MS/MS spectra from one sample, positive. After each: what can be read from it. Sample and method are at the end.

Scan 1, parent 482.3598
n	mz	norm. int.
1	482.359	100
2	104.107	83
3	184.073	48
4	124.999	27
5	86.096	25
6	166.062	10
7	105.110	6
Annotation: [M+H]+ of LPC O-16:0, C24H52NO6P; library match, given at the level the spectrum supports. Branching and the place of the chain on the backbone are not determined. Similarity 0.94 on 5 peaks. Retention time: 13.1 min.
Peak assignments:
m/z 482.359 precursor
m/z 166.062 C5H13NO3P+
m/z 124.999 C2H6O4P+
m/z 104.107 C5H14NO+
m/z 86.096 C5H12N+

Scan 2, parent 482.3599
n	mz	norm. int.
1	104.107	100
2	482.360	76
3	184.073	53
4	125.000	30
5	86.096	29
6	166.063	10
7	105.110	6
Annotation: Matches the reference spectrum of LPC O-16:0: C24H52NO6P, ion [M+H]+. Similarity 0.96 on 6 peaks. Retention time: 13.3 min.
Peak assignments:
m/z 482.360 precursor
m/z 166.063 C5H13NO3P+
m/z 125.000 C2H6O4P+
m/z 104.107 C5H14NO+
m/z 86.096 C5H12N+

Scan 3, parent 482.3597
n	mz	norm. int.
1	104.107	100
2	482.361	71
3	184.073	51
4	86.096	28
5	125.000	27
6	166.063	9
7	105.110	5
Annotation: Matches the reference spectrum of LPC O-16:0: C24H52NO6P, ion [M+H]+. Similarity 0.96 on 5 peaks. Retention time: 13.3 min.
Peak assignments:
m/z 482.361 precursor
m/z 166.063 C5H13NO3P+
m/z 125.000 C2H6O4P+
m/z 104.107 C5H14NO+
m/z 86.096 C5H12N+

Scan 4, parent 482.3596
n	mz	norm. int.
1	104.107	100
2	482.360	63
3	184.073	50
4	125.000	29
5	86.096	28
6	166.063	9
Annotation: C24H52NO6P, seen as [M+H]+: LPC O-16:0. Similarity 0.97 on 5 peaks. Retention time: 13.4 min.
Peak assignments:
m/z 482.360 precursor
m/z 166.063 C5H13NO3P+
m/z 125.000 C2H6O4P+
m/z 104.107 C5H14NO+
m/z 86.096 C5H12N+

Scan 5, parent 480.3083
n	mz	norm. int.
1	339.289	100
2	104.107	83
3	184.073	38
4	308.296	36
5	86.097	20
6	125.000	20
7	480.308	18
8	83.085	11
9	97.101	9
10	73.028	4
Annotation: Composition C23H47NO7P+; not identified further. Retention time: 13.6 min.
Peak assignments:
m/z 480.308 precursor
m/z 339.289 C21H39O3+ loss of C2H8NO4P
m/z 308.296 C20H38NO+ loss of C3H9O6P
m/z 125.000 C2H6O4P+
m/z 104.107 C5H14NO+
m/z 97.101 C7H13+
m/z 86.097 C5H12N+
m/z 83.085 C6H11+
m/z 73.028 C3H5O2+

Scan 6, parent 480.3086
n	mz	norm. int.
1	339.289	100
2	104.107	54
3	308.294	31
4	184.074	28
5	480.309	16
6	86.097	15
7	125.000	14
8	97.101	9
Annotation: Composition C23H47NO7P+; not identified further. Class: Glycerophospholipids. Retention time: 13.6 min.
Peak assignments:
m/z 480.309 precursor
m/z 339.289 C21H39O3+ loss of C2H8NO4P
m/z 308.294 C20H38NO+ loss of C3H9O6P
m/z 125.000 C2H6O4P+
m/z 104.107 C5H14NO+
m/z 97.101 C7H13+
m/z 86.097 C5H12N+

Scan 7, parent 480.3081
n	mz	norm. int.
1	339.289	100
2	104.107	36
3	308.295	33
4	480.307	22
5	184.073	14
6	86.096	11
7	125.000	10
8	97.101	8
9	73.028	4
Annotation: Composition C23H47NO7P+; not identified further. Retention time: 13.6 min.
Peak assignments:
m/z 480.307 precursor
m/z 339.289 C21H39O3+ loss of C2H8NO4P
m/z 308.295 C20H38NO+ loss of C3H9O6P
m/z 125.000 C2H6O4P+
m/z 104.107 C5H14NO+
m/z 97.101 C7H13+
m/z 86.096 C5H12N+
m/z 73.028 C3H5O2+

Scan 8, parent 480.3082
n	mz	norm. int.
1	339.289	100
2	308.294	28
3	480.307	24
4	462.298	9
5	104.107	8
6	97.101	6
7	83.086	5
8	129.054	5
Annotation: LPE 18:1, C23H46NO7P, [M+H]+; lysophosphatidylethanolamine by its class-specific fragments. The chain is known only by its carbons and double bonds. Retention time: 13.8 min.
Peak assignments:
m/z 480.307 precursor
m/z 462.298 C23H45NO6P+ loss of H2O
m/z 339.289 C21H39O3+ loss of C2H8NO4P
m/z 308.294 C20H38NO+ loss of C3H9O6P
m/z 129.054 C6H9O3+
m/z 97.101 C7H13+
m/z 83.086 C6H11+

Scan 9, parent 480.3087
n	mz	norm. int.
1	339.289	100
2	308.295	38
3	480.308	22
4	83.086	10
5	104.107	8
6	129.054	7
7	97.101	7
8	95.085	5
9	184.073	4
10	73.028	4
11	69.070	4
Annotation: Fragments are those of a lysophosphatidylethanolamine. Mass fits LPE 18:1, C23H46NO7P, as [M+H]+. Double-bond position and branching are not determined. Retention time: 13.8 min.
Peak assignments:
m/z 480.308 precursor
m/z 339.289 C21H39O3+ loss of C2H8NO4P
m/z 308.295 C20H38NO+ loss of C3H9O6P
m/z 129.054 C6H9O3+
m/z 97.101 C7H13+
m/z 95.085 C7H11+
m/z 83.086 C6H11+
m/z 73.028 C3H5O2+
m/z 69.070 C5H9+

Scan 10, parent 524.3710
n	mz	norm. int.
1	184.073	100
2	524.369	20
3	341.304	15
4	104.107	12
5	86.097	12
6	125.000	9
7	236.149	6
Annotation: Fragments are those of a lysophosphatidylcholine. Mass fits LPC 18:0, C26H54NO7P, as [M+H]+. Retention time: 13.9 min.
Peak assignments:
m/z 524.369 precursor
m/z 341.304 C21H41O3+ loss of C5H14NO4P
m/z 125.000 C2H6O4P+
m/z 104.107 C5H14NO+
m/z 86.097 C5H12N+

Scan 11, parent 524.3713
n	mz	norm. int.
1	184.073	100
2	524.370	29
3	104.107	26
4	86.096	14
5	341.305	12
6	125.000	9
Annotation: Level 3: LPC 18:0 | C26H54NO7P | [M+H]+. Retention time: 13.9 min.
Peak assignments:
m/z 524.370 precursor
m/z 341.305 C21H41O3+ loss of C5H14NO4P
m/z 125.000 C2H6O4P+
m/z 104.107 C5H14NO+
m/z 86.096 C5H12N+

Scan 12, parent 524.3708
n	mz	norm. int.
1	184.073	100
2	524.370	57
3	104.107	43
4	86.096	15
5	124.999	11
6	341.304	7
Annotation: [M+H]+ of LPC 18:0, C26H54NO7P (rule-based lipid annotation). The spectrum gives chain length, not branching or attachment site. Retention time: 14.0 min.
Peak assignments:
m/z 524.370 precursor
m/z 341.304 C21H41O3+ loss of C5H14NO4P
m/z 124.999 C2H6O4P+
m/z 104.107 C5H14NO+
m/z 86.096 C5H12N+

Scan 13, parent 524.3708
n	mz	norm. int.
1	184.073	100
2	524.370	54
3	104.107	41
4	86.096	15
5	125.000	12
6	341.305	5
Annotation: lysophosphatidylcholine; LPC 18:0; C26H54NO7P; [M+H]+. Retention time: 14.0 min.
Peak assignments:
m/z 524.370 precursor
m/z 341.305 C21H41O3+ loss of C5H14NO4P
m/z 125.000 C2H6O4P+
m/z 104.107 C5H14NO+
m/z 86.096 C5H12N+

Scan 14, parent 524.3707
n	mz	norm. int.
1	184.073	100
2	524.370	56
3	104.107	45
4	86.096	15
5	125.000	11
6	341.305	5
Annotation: LPC 18:0, C26H54NO7P, [M+H]+; lysophosphatidylcholine by its class-specific fragments. Retention time: 14.0 min.
Peak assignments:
m/z 524.370 precursor
m/z 341.305 C21H41O3+ loss of C5H14NO4P
m/z 125.000 C2H6O4P+
m/z 104.107 C5H14NO+
m/z 86.096 C5H12N+

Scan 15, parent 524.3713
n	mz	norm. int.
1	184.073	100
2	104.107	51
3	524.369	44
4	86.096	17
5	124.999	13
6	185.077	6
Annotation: lysophosphatidylcholine; LPC 18:0; C26H54NO7P; [M+H]+. Retention time: 14.2 min.
Peak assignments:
m/z 524.369 precursor
m/z 124.999 C2H6O4P+
m/z 104.107 C5H14NO+
m/z 86.096 C5H12N+

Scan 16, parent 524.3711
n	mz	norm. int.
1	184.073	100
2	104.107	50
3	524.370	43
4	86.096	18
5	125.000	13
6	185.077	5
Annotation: Fragments are those of a lysophosphatidylcholine. Mass fits LPC 18:0, C26H54NO7P, as [M+H]+. Retention time: 14.2 min.
Peak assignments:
m/z 524.370 precursor
m/z 125.000 C2H6O4P+
m/z 104.107 C5H14NO+
m/z 86.096 C5H12N+

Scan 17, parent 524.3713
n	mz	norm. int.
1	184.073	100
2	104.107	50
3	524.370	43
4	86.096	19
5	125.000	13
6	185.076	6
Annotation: Lipid: LPC 18:0 (C26H54NO7P, [M+H]+). Retention time: 14.3 min.
Peak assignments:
m/z 524.370 precursor
m/z 125.000 C2H6O4P+
m/z 104.107 C5H14NO+
m/z 86.096 C5H12N+

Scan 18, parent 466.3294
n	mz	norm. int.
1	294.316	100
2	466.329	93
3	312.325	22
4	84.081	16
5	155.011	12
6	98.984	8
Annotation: Likely formula C23H48NO6P ([M+H]+, ion C23H49NO6P+). Retention time: 14.3 min.
Candidates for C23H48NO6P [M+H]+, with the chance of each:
CCCCCCCCC=CCCCCCCCCNCCOP(=O)(O)OCC(O)CO (in silico): 9%
not listed: 91%
Peak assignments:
m/z 466.329 precursor
m/z 312.325 C20H42NO+ loss of C3H7O5P
m/z 294.316 C20H40N+ loss of C3H9O6P
m/z 155.011 C3H8O5P+
m/z 98.984 H4O4P+
m/z 84.081 C5H10N+

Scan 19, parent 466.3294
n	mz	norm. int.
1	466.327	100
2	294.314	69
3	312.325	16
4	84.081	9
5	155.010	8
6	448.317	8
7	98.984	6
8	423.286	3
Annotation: Likely formula C23H48NO6P ([M+H]+, ion C23H49NO6P+). Retention time: 14.5 min.
Peak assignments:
m/z 466.327 precursor
m/z 448.317 C23H47NO5P+ loss of H2O
m/z 423.286 C21H44O6P+ loss of C2H5N
m/z 312.325 C20H42NO+ loss of C3H7O5P
m/z 294.314 C20H40N+ loss of C3H9O6P
m/z 155.010 C3H8O5P+
m/z 98.984 H4O4P+
m/z 84.081 C5H10N+

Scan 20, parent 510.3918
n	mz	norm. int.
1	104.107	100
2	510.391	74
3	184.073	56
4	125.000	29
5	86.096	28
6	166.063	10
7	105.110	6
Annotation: [M+H]+ of LPC O-18:0, C26H56NO6P; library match, given at the level the spectrum supports. The spectrum gives chain length, not branching or attachment site. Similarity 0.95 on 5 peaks. Retention time: 14.5 min.
Peak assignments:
m/z 510.391 precursor
m/z 166.063 C5H13NO3P+
m/z 125.000 C2H6O4P+
m/z 104.107 C5H14NO+
m/z 86.096 C5H12N+

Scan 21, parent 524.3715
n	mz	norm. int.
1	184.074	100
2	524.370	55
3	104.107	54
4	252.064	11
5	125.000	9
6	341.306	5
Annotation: lysophosphatidylcholine; LPC 18:0; C26H54NO7P; [M+H]+. Retention time: 14.5 min.
Peak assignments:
m/z 524.370 precursor
m/z 341.306 C21H41O3+ loss of C5H14NO4P
m/z 125.000 C2H6O4P+
m/z 104.107 C5H14NO+

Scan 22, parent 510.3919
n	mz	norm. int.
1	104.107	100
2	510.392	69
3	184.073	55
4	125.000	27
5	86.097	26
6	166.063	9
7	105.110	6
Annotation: C26H56NO6P, seen as [M+H]+: LPC O-18:0. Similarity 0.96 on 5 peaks. Retention time: 14.5 min.
Peak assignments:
m/z 510.392 precursor
m/z 166.063 C5H13NO3P+
m/z 125.000 C2H6O4P+
m/z 104.107 C5H14NO+
m/z 86.097 C5H12N+

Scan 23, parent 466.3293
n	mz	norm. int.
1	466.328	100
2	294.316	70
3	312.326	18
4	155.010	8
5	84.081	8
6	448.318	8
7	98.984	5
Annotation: Likely formula C23H48NO6P ([M+H]+, ion C23H49NO6P+). Retention time: 14.5 min.
Peak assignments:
m/z 466.328 precursor
m/z 448.318 C23H47NO5P+ loss of H2O
m/z 312.326 C20H42NO+ loss of C3H7O5P
m/z 294.316 C20H40N+ loss of C3H9O6P
m/z 155.010 C3H8O5P+
m/z 98.984 H4O4P+
m/z 84.081 C5H10N+

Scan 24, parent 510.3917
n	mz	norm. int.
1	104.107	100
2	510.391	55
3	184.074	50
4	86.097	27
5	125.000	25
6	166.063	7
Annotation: Lipid LPC O-18:0 (C26H56NO6P, [M+H]+), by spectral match. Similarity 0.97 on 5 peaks. Retention time: 14.7 min.
Peak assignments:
m/z 510.391 precursor
m/z 166.063 C5H13NO3P+
m/z 125.000 C2H6O4P+
m/z 104.107 C5H14NO+
m/z 86.097 C5H12N+

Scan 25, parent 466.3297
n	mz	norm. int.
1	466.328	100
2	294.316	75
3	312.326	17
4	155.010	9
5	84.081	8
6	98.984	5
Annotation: C23H48NO6P, seen as [M+H]+: LPE O-18:1. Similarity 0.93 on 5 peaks. Retention time: 14.7 min.
Peak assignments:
m/z 466.328 precursor
m/z 312.326 C20H42NO+ loss of C3H7O5P
m/z 294.316 C20H40N+ loss of C3H9O6P
m/z 155.010 C3H8O5P+
m/z 98.984 H4O4P+
m/z 84.081 C5H10N+

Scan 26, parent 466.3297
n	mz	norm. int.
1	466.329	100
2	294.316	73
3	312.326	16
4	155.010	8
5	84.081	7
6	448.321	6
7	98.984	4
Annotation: Likely formula C23H48NO6P ([M+H]+, ion C23H49NO6P+). Class: Glycerophospholipids. Retention time: 14.7 min.
Peak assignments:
m/z 466.329 precursor
m/z 448.321 C23H47NO5P+ loss of H2O
m/z 312.326 C20H42NO+ loss of C3H7O5P
m/z 294.316 C20H40N+ loss of C3H9O6P
m/z 155.010 C3H8O5P+
m/z 98.984 H4O4P+
m/z 84.081 C5H10N+

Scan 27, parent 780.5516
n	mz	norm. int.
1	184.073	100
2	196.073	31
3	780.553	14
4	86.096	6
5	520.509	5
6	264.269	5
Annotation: [M+H]+ of PC 36:5, C44H78NO8P (rule-based lipid annotation). Retention time: 15.6 min.
Peak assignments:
m/z 780.553 precursor
m/z 520.509 C34H66NO2+
m/z 264.269 C18H34N+
m/z 196.073 C6H15NO4P+
m/z 86.096 C5H12N+

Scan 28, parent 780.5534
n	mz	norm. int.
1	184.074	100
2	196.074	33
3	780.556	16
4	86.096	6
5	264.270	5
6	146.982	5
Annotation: Likely formula C44H78NO8P ([M+H]+, ion C44H79NO8P+). Retention time: 15.7 min.
Peak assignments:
m/z 780.556 precursor
m/z 196.074 C6H15NO4P+
m/z 86.096 C5H12N+

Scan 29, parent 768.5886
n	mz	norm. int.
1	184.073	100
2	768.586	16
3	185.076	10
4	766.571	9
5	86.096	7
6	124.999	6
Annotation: [M+H]+ of PC O-36:4, C44H82NO7P (rule-based lipid annotation). Retention time: 17.1 min.
Peak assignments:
m/z 768.586 precursor
m/z 124.999 C2H6O4P+
m/z 86.096 C5H12N+

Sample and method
Species: Orbicella faveolata
Acquired on: impact II
Preparation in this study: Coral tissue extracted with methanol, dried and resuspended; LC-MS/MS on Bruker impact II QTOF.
Material: coral tissue extract
Treatment: amoxicillin and epoxy
Setting: ECA
Health: healthy (SCTLD absent)
Time: Fall
Dataset: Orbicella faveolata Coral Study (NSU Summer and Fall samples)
